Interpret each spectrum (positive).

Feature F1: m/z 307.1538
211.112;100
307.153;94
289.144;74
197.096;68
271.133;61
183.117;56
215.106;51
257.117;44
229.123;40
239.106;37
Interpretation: Ion formula C17H23O5+; adduct and structure open. Observed at 405 s.
Peak assignments: m/z 307.153 C17H23O5+ (precursor); m/z 289.144 C17H21O4+ (H2O lost); m/z 271.133 C17H19O3+ (2 H2O lost); m/z 257.117 C16H17O3+ (CH6O2 lost); m/z 239.106 C16H15O2+ (CH8O3 lost); m/z 229.123 C15H17O2+ (C2H6O3 lost); m/z 215.106 C14H15O2+ (C3H8O3 lost); m/z 211.112 C15H15O+ (C2H8O4 lost); m/z 197.096 C14H13O+ (C3H10O4 lost); m/z 183.117 C14H15+ (C3H8O5 lost)

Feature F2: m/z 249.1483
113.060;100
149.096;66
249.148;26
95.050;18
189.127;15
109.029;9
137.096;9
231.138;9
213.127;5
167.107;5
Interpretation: Ion formula C15H21O3+; adduct and structure open. Observed at 406 s.
Peak assignments: m/z 249.148 C15H21O3+ (precursor); m/z 231.138 C15H19O2+ (H2O lost); m/z 213.127 C15H17O+ (2 H2O lost); m/z 189.127 C13H17O+ (C2H4O2 lost); m/z 167.107 C10H15O2+ (C5H6O lost); m/z 137.096 C9H13O+ (C6H8O2 lost); m/z 113.060 C6H9O2+ (C9H12O lost); m/z 109.029 C6H5O2+ (C9H16O lost); m/z 95.050 C6H7O+ (C9H14O2 lost)

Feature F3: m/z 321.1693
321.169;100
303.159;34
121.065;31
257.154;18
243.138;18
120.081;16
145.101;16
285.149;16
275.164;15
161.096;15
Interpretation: The ion is best explained as C18H25O5+. Observed at 406 s.
Peak assignments: m/z 321.169 C18H25O5+ (precursor); m/z 303.159 C18H23O4+ (H2O lost); m/z 285.149 C18H21O3+ (2 H2O lost); m/z 275.164 C17H23O3+ (CH2O2 lost); m/z 257.154 C17H21O2+ (CH2O2 + H2O lost); m/z 243.138 C16H19O2+ (C2H6O3 lost); m/z 161.096 C11H13O+ (C7H12O4 lost); m/z 121.065 C8H9O+

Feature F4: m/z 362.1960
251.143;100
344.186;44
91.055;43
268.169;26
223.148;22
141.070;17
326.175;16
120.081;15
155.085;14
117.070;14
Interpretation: Ion formula C20H28NO5+; adduct and structure open. Observed at 411 s.
Peak assignments: m/z 344.186 C20H26NO4+ (H2O lost); m/z 326.175 C20H24NO3+ (2 H2O lost); m/z 268.169 C18H22NO+ (C2H6O4 lost); m/z 251.143 C18H19O+ (C2H9NO4 lost); m/z 223.148 C17H19+ (C3H9NO5 lost); m/z 155.085 C12H11+; m/z 141.070 C11H9+; m/z 120.081 C8H10N+; m/z 117.070 C9H9+; m/z 91.055 C7H7+

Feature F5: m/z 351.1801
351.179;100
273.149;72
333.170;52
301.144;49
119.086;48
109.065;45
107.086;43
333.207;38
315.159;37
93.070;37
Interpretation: C19H27O6+; most likely C19H26O6 as [M+H]+. No structure assigned. Observed at 407 s.
Peak assignments: m/z 351.179 C19H27O6+ (precursor); m/z 333.170 C19H25O5+ (H2O lost); m/z 315.159 C19H23O4+ (2 H2O lost); m/z 301.144 C18H21O4+ (CH6O2 lost); m/z 273.149 C17H21O3+ (C2H6O3 lost); m/z 119.086 C9H11+; m/z 109.065 C7H9O+; m/z 107.086 C8H11+; m/z 93.070 C7H9+

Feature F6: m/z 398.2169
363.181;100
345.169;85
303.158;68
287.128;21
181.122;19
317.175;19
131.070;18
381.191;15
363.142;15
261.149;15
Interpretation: C20H32NO7+; most likely C20H28O7 as [M+NH4]+. No structure assigned. Observed at 408 s.
Peak assignments: m/z 381.191 C20H29O7+ (NH3 lost); m/z 363.181 C20H27O6+ (H2O + NH3 lost); m/z 345.169 C20H25O5+ (2 H2O + NH3 lost); m/z 317.175 C19H25O4+ (CH7NO3 lost); m/z 303.158 C18H23O4+ (C2H9NO3 lost); m/z 287.128 C17H19O4+ (C3H13NO3 lost); m/z 261.149 C16H21O3+ (C4H11NO4 lost); m/z 181.122 C11H17O2+; m/z 131.070 C6H11O3+

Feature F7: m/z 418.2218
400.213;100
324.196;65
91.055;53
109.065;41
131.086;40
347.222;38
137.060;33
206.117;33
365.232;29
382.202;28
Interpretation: Ion formula C23H32NO6+; adduct and structure open. Observed at 403 s.
Peak assignments: m/z 400.213 C23H30NO5+ (H2O lost); m/z 382.202 C23H28NO4+ (2 H2O lost); m/z 347.222 C21H31O4+ (C2HNO2 lost); m/z 324.196 C21H26NO2+ (C2H6O4 lost); m/z 206.117 C12H16NO2+; m/z 137.060 C8H9O2+; m/z 109.065 C7H9O+; m/z 91.055 C7H7+

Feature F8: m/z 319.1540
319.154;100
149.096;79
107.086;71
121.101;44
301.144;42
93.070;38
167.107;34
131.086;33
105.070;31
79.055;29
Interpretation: Ion formula C18H23O5+; adduct and structure open. Observed at 411 s.
Peak assignments: m/z 319.154 C18H23O5+ (precursor); m/z 301.144 C18H21O4+ (H2O lost); m/z 167.107 C10H15O2+ (C8H8O3 lost); m/z 107.086 C8H11+; m/z 105.070 C8H9+; m/z 93.070 C7H9+; m/z 79.055 C6H7+

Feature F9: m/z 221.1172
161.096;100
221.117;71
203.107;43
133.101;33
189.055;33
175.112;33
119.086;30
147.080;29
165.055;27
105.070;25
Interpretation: Ion formula C13H17O3+; adduct and structure open. Observed at 410 s.
Peak assignments: m/z 221.117 C13H17O3+ (precursor); m/z 203.107 C13H15O2+ (H2O lost); m/z 175.112 C12H15O+ (CH2O2 lost); m/z 165.055 C9H9O3+ (C4H8 lost); m/z 161.096 C11H13O+ (C2H4O2 lost); m/z 147.080 C10H11O+ (C3H6O2 lost); m/z 119.086 C9H11+ (C4H6O3 lost); m/z 105.070 C8H9+ (C5H8O3 lost)

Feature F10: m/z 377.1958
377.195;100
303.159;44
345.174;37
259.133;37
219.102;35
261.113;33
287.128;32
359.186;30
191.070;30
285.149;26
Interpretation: Ion formula C21H29O6+; adduct and structure open. Observed at 409 s.
Peak assignments: m/z 377.195 C21H29O6+ (precursor); m/z 359.186 C21H27O5+ (H2O lost); m/z 303.159 C18H23O4+ (C3H6O2 lost); m/z 287.128 C17H19O4+ (C4H10O2 lost); m/z 285.149 C18H21O3+ (C3H8O3 lost); m/z 261.113 C15H17O4+ (C6H12O2 lost); m/z 259.133 C16H19O3+ (C5H10O3 lost); m/z 219.102 C13H15O3+ (C8H14O3 lost); m/z 191.070 C11H11O3+ (C10H18O3 lost)

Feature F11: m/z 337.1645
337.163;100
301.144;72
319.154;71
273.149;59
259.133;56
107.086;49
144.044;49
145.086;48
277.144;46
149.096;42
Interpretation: Ion formula C18H25O6+; adduct and structure open. Observed at 410 s.
Peak assignments: m/z 337.163 C18H25O6+ (precursor); m/z 319.154 C18H23O5+ (H2O lost); m/z 301.144 C18H21O4+ (2 H2O lost); m/z 277.144 C16H21O4+ (C2H4O2 lost); m/z 273.149 C17H21O3+ (CH2O2 + H2O lost); m/z 259.133 C16H19O3+ (C2H6O3 lost); m/z 107.086 C8H11+

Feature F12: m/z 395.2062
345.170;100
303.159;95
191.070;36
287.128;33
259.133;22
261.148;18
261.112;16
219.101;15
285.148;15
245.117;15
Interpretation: C21H31O7+; most likely C21H30O7 as [M+H]+. No structure assigned. Observed at 408 s.
Peak assignments: m/z 345.170 C20H25O5+ (CH6O2 lost); m/z 303.159 C18H23O4+ (C3H8O3 lost); m/z 285.148 C18H21O3+ (C3H10O4 lost); m/z 261.148 C16H21O3+ (C5H10O4 lost); m/z 261.112 C15H17O4+ (C6H14O3 lost); m/z 259.133 C16H19O3+ (C5H12O4 lost); m/z 245.117 C15H17O3+ (C6H14O4 lost); m/z 219.101 C13H15O3+ (C8H16O4 lost); m/z 191.070 C11H11O3+

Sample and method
Source given for the study: environmental samples
Instrument: Q Exactive
Preparation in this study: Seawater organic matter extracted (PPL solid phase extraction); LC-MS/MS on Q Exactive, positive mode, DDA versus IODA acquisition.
Method: IODA acquisition, positive mode
Material: seawater dissolved organic matter
Data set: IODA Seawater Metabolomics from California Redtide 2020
